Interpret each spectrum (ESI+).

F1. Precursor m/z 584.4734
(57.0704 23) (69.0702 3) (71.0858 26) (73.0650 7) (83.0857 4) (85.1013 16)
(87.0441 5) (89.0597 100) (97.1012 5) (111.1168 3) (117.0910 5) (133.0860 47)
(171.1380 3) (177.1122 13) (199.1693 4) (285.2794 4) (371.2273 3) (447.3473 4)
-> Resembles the [M+NH4]+ spectrum of Polidocanol (CCCCCCCCCCCCOCCOCCOCCOCCOCCOCCOCCOCCOCCO, m/z 600.4681); the precursor differs by -O. Ion C30H66NO9+, neutral C30H62O9. Reads as one oxygen fewer (a deoxy form). The formula is firmer than the structure. RT 7.7 min.
Peak formulas, by exact mass: 57.0704 C4H9+ | 69.0702 C5H9+ | 71.0858 C5H11+ | 73.0650 C4H9O+ | 83.0857 C6H11+ | 85.1013 C6H13+ | 87.0441 C4H7O2+ | 89.0597 C4H9O2+ | 97.1012 C7H13+ | 111.1168 C8H15+ | 117.0910 C6H13O2+ | 177.1122 C8H17O4+ | 285.2794 C18H37O2+

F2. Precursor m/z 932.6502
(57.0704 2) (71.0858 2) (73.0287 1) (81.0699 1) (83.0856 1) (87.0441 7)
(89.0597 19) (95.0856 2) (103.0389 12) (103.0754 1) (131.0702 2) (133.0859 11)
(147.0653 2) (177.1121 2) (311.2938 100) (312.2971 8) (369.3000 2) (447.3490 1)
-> Likely formula C46H90O17 ([M+NH4]+, ion C46H94NO17+). Likely class: Carboxylic acids and derivatives. Confidence 0.97. RT 8.4 min.
Chance of each structure for C46H90O17 [M+NH4]+: CCCCCCCCCCCCCCCCCC(=O)OCCOCCOCCOCCOCCOCCOCCOCCOCCOCCOCCOCCOCCOCC(=O)O (in silico) 19% | other 81%
Peak formulas, by exact mass: 87.0441 C4H7O2+ | 89.0597 C4H9O2+ | 103.0389 C4H7O3+ | 311.2938 C20H39O2+

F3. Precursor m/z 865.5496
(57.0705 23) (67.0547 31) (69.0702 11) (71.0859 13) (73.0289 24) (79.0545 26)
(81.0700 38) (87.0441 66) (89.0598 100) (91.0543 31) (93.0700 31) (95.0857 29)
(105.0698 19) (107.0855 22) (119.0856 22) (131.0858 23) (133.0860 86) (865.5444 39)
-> Likely formula C42H82O16 ([M+Na]+, ion C42H82NaO16+). Likely class: Carboxylic acids and derivatives. Another ion of the same compound would help confirm this. Confidence 0.90. RT 7.9 min.
Peak formulas, by exact mass: 57.0705 C4H9+ | 67.0547 C5H7+ | 69.0702 C5H9+ | 71.0859 C5H11+ | 73.0289 C3H5O2+ | 79.0545 C6H7+ | 81.0700 C6H9+ | 87.0441 C4H7O2+ | 89.0598 C4H9O2+ | 91.0543 C7H7+ | 93.0700 C7H9+ | 95.0857 C7H11+ | 105.0698 C8H9+ | 107.0855 C8H11+ | 119.0856 C9H11+ | 131.0858 C10H11+ | 865.5444 C42H82NaO16+ (precursor)

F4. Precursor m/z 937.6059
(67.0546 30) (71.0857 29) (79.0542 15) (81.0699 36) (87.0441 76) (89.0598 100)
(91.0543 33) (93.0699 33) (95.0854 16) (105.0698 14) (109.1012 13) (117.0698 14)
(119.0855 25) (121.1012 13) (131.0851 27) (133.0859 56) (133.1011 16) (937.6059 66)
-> Likely formula C46H90O17 ([M+Na]+, ion C46H90NaO17+). Likely class: Carboxylic acids and derivatives. Another ion of the same compound would help confirm this. Confidence 0.91. RT 8.4 min.
Peak formulas, by exact mass: 67.0546 C5H7+ | 71.0857 C5H11+ | 79.0542 C6H7+ | 81.0699 C6H9+ | 87.0441 C4H7O2+ | 89.0598 C4H9O2+ | 91.0543 C7H7+ | 93.0699 C7H9+ | 95.0854 C7H11+ | 105.0698 C8H9+ | 109.1012 C8H13+ | 117.0698 C9H9+ | 119.0855 C9H11+ | 121.1012 C9H13+ | 131.0851 C10H11+ | 937.6059 C46H90NaO17+ (precursor)

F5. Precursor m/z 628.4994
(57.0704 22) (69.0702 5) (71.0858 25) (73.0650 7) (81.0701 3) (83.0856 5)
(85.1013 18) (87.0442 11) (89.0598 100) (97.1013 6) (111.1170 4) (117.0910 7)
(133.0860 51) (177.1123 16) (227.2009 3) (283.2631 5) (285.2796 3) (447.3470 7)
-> Level 3: related to the [M+NH4]+ ion of Polidocanol, CCCCCCCCCCCCOCCOCCOCCOCCOCCOCCOCCOCCOCCO, with +C2H4 (+28.0313 Da). Ion C32H70NO10+, neutral C32H66O10. Suggests C2H4 more (chain two carbons longer, or two methyls). The formula is firmer than the structure. RT 7.6 min.
Peak formulas, by exact mass: 57.0704 C4H9+ | 69.0702 C5H9+ | 71.0858 C5H11+ | 73.0650 C4H9O+ | 83.0856 C6H11+ | 85.1013 C6H13+ | 87.0442 C4H7O2+ | 89.0598 C4H9O2+ | 97.1013 C7H13+ | 111.1170 C8H15+ | 117.0910 C6H13O2+ | 177.1123 C8H17O4+ | 285.2796 C18H37O2+

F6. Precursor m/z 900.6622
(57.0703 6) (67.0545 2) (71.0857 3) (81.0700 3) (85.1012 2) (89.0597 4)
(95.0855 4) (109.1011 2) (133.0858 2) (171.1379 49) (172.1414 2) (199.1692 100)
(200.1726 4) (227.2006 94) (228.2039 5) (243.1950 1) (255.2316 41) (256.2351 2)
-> Likely formula C46H90O15 ([M+NH4]+, ion C46H94NO15+). Confidence 0.97. RT 8.9 min.
Chance of each structure for C46H90O15 [M+NH4]+: CCCCCCCCCCCC(=O)OCCOCCOCCOCCOCCOCCOCCOCCOCCOCCOCCOCCOC(=O)CCCCCCCCC 48% | CCCCCCCCCCCCCC(=O)OCCOCCOCCOCCOCCOCCOCCOCCOCCOCCOCCOCCOC(=O)CCCCCCC (in silico) 8% | other 44%
Peak formulas, by exact mass: 57.0703 C4H9+ | 171.1379 C10H19O2+ | 199.1692 C12H23O2+ | 227.2006 C14H27O2+ | 255.2316 C16H31O2+

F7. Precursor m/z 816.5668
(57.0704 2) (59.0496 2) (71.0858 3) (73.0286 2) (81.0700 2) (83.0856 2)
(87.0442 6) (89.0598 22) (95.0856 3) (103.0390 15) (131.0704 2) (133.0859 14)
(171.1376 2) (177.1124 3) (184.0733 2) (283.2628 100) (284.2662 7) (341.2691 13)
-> Likely formula C40H78O15 ([M+NH4]+, ion C40H82NO15+). Confidence 0.97. RT 7.9 min.
Chance of each structure for C40H78O15 [M+NH4]+: CCCCCCCCCCCCCCCC(=O)OCCOCCOCCOCCOCCOCCOCCOCCOCCOCCOCCOCC(=O)O 49% | other 51%
Peak formulas, by exact mass: 87.0442 C4H7O2+ | 89.0598 C4H9O2+ | 103.0390 C4H7O3+ | 283.2628 C18H35O2+ | 341.2691 C20H37O4+

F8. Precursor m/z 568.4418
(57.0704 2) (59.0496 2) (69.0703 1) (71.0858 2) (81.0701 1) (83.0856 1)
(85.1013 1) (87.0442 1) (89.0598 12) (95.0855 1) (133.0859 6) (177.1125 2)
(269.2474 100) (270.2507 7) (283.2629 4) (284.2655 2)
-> Likely formula C29H58O9 ([M+NH4]+, ion C29H62NO9+). Confidence 0.98. RT 7.7 min.
Chance of each structure for C29H58O9 [M+NH4]+: CCCCCCCCCCCCCCC(=O)OCCOCCOCCOCCOCCOCCOCCO (in silico) 16% | other 84%
Peak formulas, by exact mass: 89.0598 C4H9O2+ | 269.2474 C17H33O2+ | 283.2629 C18H35O2+

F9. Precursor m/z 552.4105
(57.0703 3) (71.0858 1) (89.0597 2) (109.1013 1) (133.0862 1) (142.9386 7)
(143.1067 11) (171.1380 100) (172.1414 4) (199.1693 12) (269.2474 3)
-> Likely formula C28H54O9 ([M+NH4]+, ion C28H58NO9+). Confidence 0.99. RT 7.7 min.
Chance of each structure for C28H54O9 [M+NH4]+: CCCCCCCC(=O)OCCOCCOCCOCCOCCOCCOC(=O)CCCCCCC 42% | CCCCCCCCCC(=O)OCCOCCOCCOCCOCCOCCOC(=O)CCCCC 30% | CCCCCCCC(=O)OCCOCCOCCOCCOCCOCCOC(=O)C(CC)CCCC 5% | other 23%
Peak formulas, by exact mass: 143.1067 C8H15O2+ | 171.1380 C10H19O2+ | 199.1693 C12H23O2+

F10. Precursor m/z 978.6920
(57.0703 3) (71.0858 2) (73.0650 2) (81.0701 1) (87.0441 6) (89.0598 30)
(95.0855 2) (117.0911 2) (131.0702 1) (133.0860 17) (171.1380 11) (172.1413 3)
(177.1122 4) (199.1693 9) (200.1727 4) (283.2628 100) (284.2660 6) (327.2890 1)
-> Likely formula C48H96O18 ([M+NH4]+, ion C48H100NO18+). Confidence 0.92. RT 7.8 min.
Chance of each structure for C48H96O18 [M+NH4]+: CCCCCCCCCCCCCCCC(=O)OCCOCCOCCOCCOCCOCCOCCOCCOCCOCCOCCOCCOCCOCCOCCOCCO (in silico) 22% | other 78%
Peak formulas, by exact mass: 87.0441 C4H7O2+ | 89.0598 C4H9O2+ | 171.1380 C10H19O2+ | 199.1693 C12H23O2+ | 283.2628 C18H35O2+

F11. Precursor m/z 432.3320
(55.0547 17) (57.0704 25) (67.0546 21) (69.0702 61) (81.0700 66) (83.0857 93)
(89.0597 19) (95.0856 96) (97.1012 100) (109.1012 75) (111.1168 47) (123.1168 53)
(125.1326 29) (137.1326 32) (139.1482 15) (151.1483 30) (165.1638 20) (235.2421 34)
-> Likely formula C23H42O6 ([M+NH4]+, ion C23H46NO6+). Confidence 0.99. RT 7.6 min.
Peak formulas, by exact mass: 55.0547 C4H7+ | 57.0704 C4H9+ | 67.0546 C5H7+ | 69.0702 C5H9+ | 81.0700 C6H9+ | 83.0857 C6H11+ | 95.0856 C7H11+ | 97.1012 C7H13+ | 109.1012 C8H13+ | 111.1168 C8H15+ | 123.1168 C9H15+ | 125.1326 C9H17+ | 137.1326 C10H17+ | 139.1482 C10H19+ | 151.1483 C11H19+ | 165.1638 C12H21+ | 235.2421 C17H31+

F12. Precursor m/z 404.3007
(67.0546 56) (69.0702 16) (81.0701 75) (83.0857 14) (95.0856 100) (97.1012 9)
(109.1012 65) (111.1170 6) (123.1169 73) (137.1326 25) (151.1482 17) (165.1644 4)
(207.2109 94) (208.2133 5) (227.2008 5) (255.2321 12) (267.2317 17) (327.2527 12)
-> Likely formula C21H38O6 ([M+NH4]+, ion C21H42NO6+). Confidence 0.99. RT 7.6 min.
Peak formulas, by exact mass: 67.0546 C5H7+ | 69.0702 C5H9+ | 81.0701 C6H9+ | 83.0857 C6H11+ | 95.0856 C7H11+ | 97.1012 C7H13+ | 109.1012 C8H13+ | 111.1170 C8H15+ | 123.1169 C9H15+ | 137.1326 C10H17+ | 151.1482 C11H19+ | 165.1644 C12H21+ | 207.2109 C15H27+ | 227.2008 C14H27O2+ | 255.2321 C16H31O2+ | 267.2317 C17H31O2+ | 327.2527 C19H35O4+ (C2H7NO2 lost)

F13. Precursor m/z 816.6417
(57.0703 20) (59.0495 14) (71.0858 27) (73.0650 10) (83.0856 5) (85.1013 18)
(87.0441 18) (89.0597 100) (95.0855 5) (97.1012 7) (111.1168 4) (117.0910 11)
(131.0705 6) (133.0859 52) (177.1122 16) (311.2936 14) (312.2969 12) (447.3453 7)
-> Likely formula C42H86O13 ([M+NH4]+, ion C42H90NO13+). Likely class: Organooxygen compounds. Confidence 0.95. RT 8.9 min.
Chance of each structure for C42H86O13 [M+NH4]+: CCCCCCCCCCCCCCCCCCOCCOCCOCCOCCOCCOCCOCCOCCOCCOCCOCCOCCO 49% | other 51%
Peak formulas, by exact mass: 57.0703 C4H9+ | 59.0495 C3H7O+ | 71.0858 C5H11+ | 73.0650 C4H9O+ | 83.0856 C6H11+ | 85.1013 C6H13+ | 87.0441 C4H7O2+ | 89.0597 C4H9O2+ | 95.0855 C7H11+ | 97.1012 C7H13+ | 111.1168 C8H15+ | 117.0910 C6H13O2+ | 131.0705 C6H11O3+ | 177.1122 C8H17O4+ | 311.2936 C20H39O2+ | 447.3453 C28H47O4+

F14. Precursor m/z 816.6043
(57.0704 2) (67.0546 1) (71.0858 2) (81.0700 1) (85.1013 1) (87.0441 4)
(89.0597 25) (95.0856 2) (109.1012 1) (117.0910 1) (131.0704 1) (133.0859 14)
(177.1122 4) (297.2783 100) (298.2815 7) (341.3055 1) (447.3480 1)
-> Likely formula C41H82O14 ([M+NH4]+, ion C41H86NO14+). Confidence 0.91. RT 8.2 min.
Chance of each structure for C41H82O14 [M+NH4]+: CCCCCCCCCCCCCCCCC(=O)OCCOCCOCCOCCOCCOCCOCCOCCOCCOCCOCCOCCO (in silico) 19% | other 81%
Peak formulas, by exact mass: 89.0597 C4H9O2+ | 297.2783 C19H37O2+

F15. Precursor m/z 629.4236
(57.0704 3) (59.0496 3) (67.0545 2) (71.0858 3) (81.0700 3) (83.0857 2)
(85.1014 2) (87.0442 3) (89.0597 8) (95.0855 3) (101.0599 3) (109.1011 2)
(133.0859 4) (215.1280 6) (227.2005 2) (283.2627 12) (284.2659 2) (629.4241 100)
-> Likely formula C32H62O10 ([M+Na]+, ion C32H62NaO10+). Likely class: Fatty Acyls. Another ion of the same compound would help confirm this. Confidence 0.90. RT 8.2 min.
Peak formulas, by exact mass: 57.0704 C4H9+ | 59.0496 C3H7O+ | 67.0545 C5H7+ | 71.0858 C5H11+ | 81.0700 C6H9+ | 83.0857 C6H11+ | 85.1014 C6H13+ | 87.0442 C4H7O2+ | 89.0597 C4H9O2+ | 95.0855 C7H11+ | 101.0599 C5H9O2+ | 109.1011 C8H13+ | 215.1280 C11H19O4+ | 227.2005 C14H27O2+ | 283.2627 C18H35O2+ | 629.4241 C32H62NaO10+ (precursor)

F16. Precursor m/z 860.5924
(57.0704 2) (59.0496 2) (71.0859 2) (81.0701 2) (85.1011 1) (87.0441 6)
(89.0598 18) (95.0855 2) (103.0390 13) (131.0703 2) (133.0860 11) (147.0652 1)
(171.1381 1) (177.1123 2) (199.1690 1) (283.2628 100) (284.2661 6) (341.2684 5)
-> Likely formula C42H82O16 ([M+NH4]+, ion C42H86NO16+). Likely class: Carboxylic acids and derivatives. Confidence 0.97. RT 7.9 min.
Chance of each structure for C42H82O16 [M+NH4]+: CCCCCCCCCCCCCCCC(=O)OCCOCCOCCOCCOCCOCCOCCOCCOCCOCCOCCOCCOCC(=O)O 30% | other 70%
Peak formulas, by exact mass: 87.0441 C4H7O2+ | 89.0598 C4H9O2+ | 103.0390 C4H7O3+ | 283.2628 C18H35O2+ | 341.2684 C20H37O4+

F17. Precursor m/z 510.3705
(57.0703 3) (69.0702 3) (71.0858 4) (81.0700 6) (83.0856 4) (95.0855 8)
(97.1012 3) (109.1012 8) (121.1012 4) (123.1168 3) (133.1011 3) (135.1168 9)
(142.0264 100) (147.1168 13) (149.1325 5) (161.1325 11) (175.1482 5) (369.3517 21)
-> Level 2: C29H52NO4P | [M+H]+ | CC(C)CCCC(C)C1CCC2C3CC=C4CC(OP(=O)(O)OCCN)CCC4(C)C3CCC12C. RT 7.7 min.
Peak formulas, by exact mass: 69.0702 C5H9+ | 71.0858 C5H11+ from *CCC(C)C | 81.0700 C6H9+ | 83.0856 C6H11+ | 95.0855 C7H11+ | 97.1012 C7H13+ | 109.1012 C8H13+ | 121.1012 C9H13+ | 123.1168 C9H15+ | 135.1168 C10H15+ | 142.0264 C2H9NO4P+ | 147.1168 C11H15+ | 149.1325 C11H17+ | 161.1325 C12H17+ | 175.1482 C13H19+ | 369.3517 C27H45+ from *C1CCC2(C)C(=CCC3C2CCC2(C)C(C(C)CCCC(C)C)CCC32)C1

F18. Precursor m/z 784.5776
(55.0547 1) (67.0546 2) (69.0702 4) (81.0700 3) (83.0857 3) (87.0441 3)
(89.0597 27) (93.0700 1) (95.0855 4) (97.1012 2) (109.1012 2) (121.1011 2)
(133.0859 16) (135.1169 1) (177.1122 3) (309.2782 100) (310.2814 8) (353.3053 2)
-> Likely formula C40H78O13 ([M+NH4]+, ion C40H82NO13+). Confidence 0.98. RT 8.0 min.
Chance of each structure for C40H78O13 [M+NH4]+: CCCCCCCCC=CCCCCCCCC(=O)OCCOCCOCCOCCOCCOCCOCCOCCOCCOCCOCCO (in silico) 20% | other 80%
Peak formulas, by exact mass: 89.0597 C4H9O2+ | 309.2782 C20H37O2+

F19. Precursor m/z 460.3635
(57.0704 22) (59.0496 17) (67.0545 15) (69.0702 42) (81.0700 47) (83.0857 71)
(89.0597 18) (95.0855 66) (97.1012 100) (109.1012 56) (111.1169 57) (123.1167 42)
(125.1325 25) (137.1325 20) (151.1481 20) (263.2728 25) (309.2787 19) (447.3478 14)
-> Likely formula C25H46O6 ([M+NH4]+, ion C25H50NO6+). Confidence 0.93. RT 8.2 min.
Peak formulas, by exact mass: 57.0704 C4H9+ | 59.0496 C3H7O+ | 67.0545 C5H7+ | 69.0702 C5H9+ | 81.0700 C6H9+ | 83.0857 C6H11+ | 95.0855 C7H11+ | 97.1012 C7H13+ | 109.1012 C8H13+ | 111.1169 C8H15+ | 123.1167 C9H15+ | 125.1325 C9H17+ | 137.1325 C10H17+ | 151.1481 C11H19+ | 263.2728 C19H35+ | 309.2787 C20H37O2+

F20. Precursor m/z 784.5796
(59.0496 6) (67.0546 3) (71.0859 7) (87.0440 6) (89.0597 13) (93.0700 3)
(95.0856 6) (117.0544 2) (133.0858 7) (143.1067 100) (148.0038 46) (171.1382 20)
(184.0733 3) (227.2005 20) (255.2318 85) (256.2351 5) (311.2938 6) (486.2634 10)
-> Ion formula C40H82NO13+; adduct and structure open. Likely class: Glycerolipids. Confidence 0.97. RT 8.6 min.
Peak formulas, by exact mass: 59.0496 C3H7O+ | 71.0859 C5H11+ | 87.0440 C4H7O2+ | 89.0597 C4H9O2+ | 95.0856 C7H11+ | 143.1067 C8H15O2+ | 171.1382 C10H19O2+ | 227.2005 C14H27O2+ | 255.2318 C16H31O2+ | 311.2938 C20H39O2+

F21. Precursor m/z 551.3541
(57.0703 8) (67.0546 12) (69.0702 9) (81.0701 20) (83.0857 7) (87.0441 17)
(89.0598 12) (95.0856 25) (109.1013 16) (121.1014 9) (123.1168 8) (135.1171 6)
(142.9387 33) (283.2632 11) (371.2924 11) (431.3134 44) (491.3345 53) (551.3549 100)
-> Likely formula C29H52O8 ([M+Na]+, ion C29H52NaO8+). Confidence 0.97. RT 8.1 min.
Peak formulas, by exact mass: 57.0703 C4H9+ | 67.0546 C5H7+ | 69.0702 C5H9+ | 81.0701 C6H9+ | 83.0857 C6H11+ | 87.0441 C4H7O2+ | 95.0856 C7H11+ | 109.1013 C8H13+ | 121.1014 C9H13+ | 123.1168 C9H15+ | 135.1171 C10H15+ | 283.2632 C18H35O2+ | 371.2924 C23H40NaO2+ | 431.3134 C25H44NaO4+ | 491.3345 C27H48NaO6+ (C2H4O2 lost) | 551.3549 C29H52NaO8+ (precursor)

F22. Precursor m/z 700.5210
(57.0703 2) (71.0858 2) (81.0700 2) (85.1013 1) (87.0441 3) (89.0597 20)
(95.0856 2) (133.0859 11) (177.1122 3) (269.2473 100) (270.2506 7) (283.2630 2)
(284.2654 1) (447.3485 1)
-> Likely formula C35H70O12 ([M+NH4]+, ion C35H74NO12+). Likely class: Fatty Acyls. Confidence 0.92. RT 7.6 min.
Chance of each structure for C35H70O12 [M+NH4]+: CCCCCCCCCCCCCCC(=O)OCCOCCOCCOCCOCCOCCOCCOCCOCCOCCO (in silico) 16% | CC(C)CCCCCCCCCCCC(=O)OCCOCCOCCOCCOCCOCCOCCOCCOCCOCCO (in silico) 3% | other 81%
Peak formulas, by exact mass: 89.0597 C4H9O2+ | 269.2473 C17H33O2+

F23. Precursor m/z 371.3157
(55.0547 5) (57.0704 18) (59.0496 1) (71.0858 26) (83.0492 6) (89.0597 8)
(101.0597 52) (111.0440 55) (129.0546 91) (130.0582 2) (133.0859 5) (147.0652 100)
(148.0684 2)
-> [M+H]+ of Di(2-ethylhexyl) adipate (C22H42O4); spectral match. CCCCC(CC)COC(=O)CCCCC(=O)OCC(CC)CCCC A positional isomer or stereoisomer could give the same spectrum. Compound class: Lipids and lipid-like molecules / Fatty Acyls. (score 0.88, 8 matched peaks). RT 8.8 min.
Peak formulas, by exact mass: 55.0547 C4H7+ | 57.0704 C4H9+ from *CCCC | 71.0858 C5H11+ | 83.0492 C5H7O+ | 101.0597 C5H9O2+ | 111.0440 C6H7O2+ | 129.0546 C6H9O3+ | 147.0652 C6H11O4+

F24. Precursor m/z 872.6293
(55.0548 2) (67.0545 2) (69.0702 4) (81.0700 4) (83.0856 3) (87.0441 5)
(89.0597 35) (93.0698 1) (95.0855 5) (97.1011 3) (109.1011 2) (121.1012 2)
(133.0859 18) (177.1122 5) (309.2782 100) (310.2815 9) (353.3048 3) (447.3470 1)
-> Likely formula C44H86O15 ([M+NH4]+, ion C44H90NO15+). Confidence 0.92. RT 8.0 min.
Chance of each structure for C44H86O15 [M+NH4]+: CCCCCCCCC=CCCCCCCCC(=O)OCCOCCOCCOCCOCCOCCOCCOCCOCCOCCOCCOCCOCCO (in silico) 20% | other 80%
Peak formulas, by exact mass: 69.0702 C5H9+ | 87.0441 C4H7O2+ | 89.0597 C4H9O2+ | 95.0855 C7H11+ | 177.1122 C8H17O4+ | 309.2782 C20H37O2+

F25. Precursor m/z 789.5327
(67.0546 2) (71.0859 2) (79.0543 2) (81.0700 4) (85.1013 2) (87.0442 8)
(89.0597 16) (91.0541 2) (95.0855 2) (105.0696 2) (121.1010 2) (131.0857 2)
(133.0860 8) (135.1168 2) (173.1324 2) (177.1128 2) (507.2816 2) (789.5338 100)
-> Likely formula C40H78O13 ([M+Na]+, ion C40H78NaO13+). Another ion of the same compound would help confirm this. Confidence 0.91. RT 8.0 min.
Peak formulas, by exact mass: 67.0546 C5H7+ | 71.0859 C5H11+ | 79.0543 C6H7+ | 81.0700 C6H9+ | 85.1013 C6H13+ | 87.0442 C4H7O2+ | 89.0597 C4H9O2+ | 91.0541 C7H7+ | 95.0855 C7H11+ | 105.0696 C8H9+ | 121.1010 C9H13+ | 131.0857 C10H11+ | 135.1168 C10H15+ | 173.1324 C13H17+ | 177.1128 C8H17O4+ | 507.2816 C24H43O11+ | 789.5338 C40H78NaO13+ (precursor)

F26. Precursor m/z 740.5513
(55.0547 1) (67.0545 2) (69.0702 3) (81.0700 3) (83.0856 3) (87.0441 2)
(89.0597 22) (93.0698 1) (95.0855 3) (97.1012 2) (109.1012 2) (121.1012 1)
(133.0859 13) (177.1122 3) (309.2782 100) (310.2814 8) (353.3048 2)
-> Likely formula C38H74O12 ([M+NH4]+, ion C38H78NO12+). Likely class: Fatty Acyls. Confidence 1.00. RT 8.0 min.
Chance of each structure for C38H74O12 [M+NH4]+: CCCCCCCCC=CCCCCCCCC(=O)OCCOCCOCCOCCOCCOCCOCCOCCOCCOCCO (in silico) 22% | other 78%
Peak formulas, by exact mass: 89.0597 C4H9O2+ | 309.2782 C20H37O2+

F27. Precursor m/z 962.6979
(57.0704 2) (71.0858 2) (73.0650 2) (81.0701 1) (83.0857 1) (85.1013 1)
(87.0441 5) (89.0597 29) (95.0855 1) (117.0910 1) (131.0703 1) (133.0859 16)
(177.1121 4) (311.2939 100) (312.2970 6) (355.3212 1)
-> Likely formula C48H96O17 ([M+NH4]+, ion C48H100NO17+). Confidence 0.93. RT 8.4 min.
Chance of each structure for C48H96O17 [M+NH4]+: CCCCCCCCCCCCCCCCCC(=O)OCCOCCOCCOCCOCCOCCOCCOCCOCCOCCOCCOCCOCCOCCOCCO (in silico) 20% | other 80%
Peak formulas, by exact mass: 87.0441 C4H7O2+ | 89.0597 C4H9O2+ | 311.2939 C20H39O2+

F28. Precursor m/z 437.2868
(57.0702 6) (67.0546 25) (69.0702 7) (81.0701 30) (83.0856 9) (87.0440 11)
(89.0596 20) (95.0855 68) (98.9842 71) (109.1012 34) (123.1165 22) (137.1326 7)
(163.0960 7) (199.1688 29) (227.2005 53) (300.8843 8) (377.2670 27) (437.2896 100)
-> Likely formula C23H42O6 ([M+Na]+, ion C23H42NaO6+). Confidence 0.94. RT 8.1 min.
Peak formulas, by exact mass: 57.0702 C4H9+ | 67.0546 C5H7+ | 69.0702 C5H9+ | 81.0701 C6H9+ | 83.0856 C6H11+ | 87.0440 C4H7O2+ | 95.0855 C7H11+ | 109.1012 C8H13+ | 123.1165 C9H15+ | 137.1326 C10H17+ | 163.0960 C7H15O4+ | 199.1688 C12H23O2+ | 227.2005 C14H27O2+ | 377.2670 C21H38NaO4+ (C2H4O2 lost) | 437.2896 C23H42NaO6+ (precursor)

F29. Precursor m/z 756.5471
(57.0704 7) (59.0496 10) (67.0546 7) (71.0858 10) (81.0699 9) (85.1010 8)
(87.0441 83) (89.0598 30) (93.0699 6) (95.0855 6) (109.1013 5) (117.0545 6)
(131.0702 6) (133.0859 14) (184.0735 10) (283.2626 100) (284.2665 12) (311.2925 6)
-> Likely formula C38H74O13 ([M+NH4]+, ion C38H78NO13+). Confidence 0.96. RT 8.4 min.
Chance of each structure for C38H74O13 [M+NH4]+: CCCCCCCCCCCCCCCC(=O)OCCOCCOCCOCCOCCOCCOCCOCCOCCOCCC(=O)OC 43% | CCCCCCCCCCCCCCCC(=O)OCCOCCOCCOCCOCCOCCOCCOCCOCCOCCOC(C)=O 12% | other 45%
Peak formulas, by exact mass: 57.0704 C4H9+ | 59.0496 C3H7O+ | 67.0546 C5H7+ | 71.0858 C5H11+ | 81.0699 C6H9+ | 85.1010 C6H13+ | 87.0441 C4H7O2+ | 89.0598 C4H9O2+ | 93.0699 C7H9+ | 95.0855 C7H11+ | 109.1013 C8H13+ | 117.0545 C5H9O3+ | 131.0702 C6H11O3+ | 283.2626 C18H35O2+

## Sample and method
Sample origin: Homo sapiens
Acquired on: Q Exactive
Study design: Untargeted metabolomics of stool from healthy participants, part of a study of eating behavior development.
Sample metadata: clinical group: healthy; extract: ethanol-water (9:1); method: C18 RP-UHPLC, Q Exactive, positive mode; material: stool
Title: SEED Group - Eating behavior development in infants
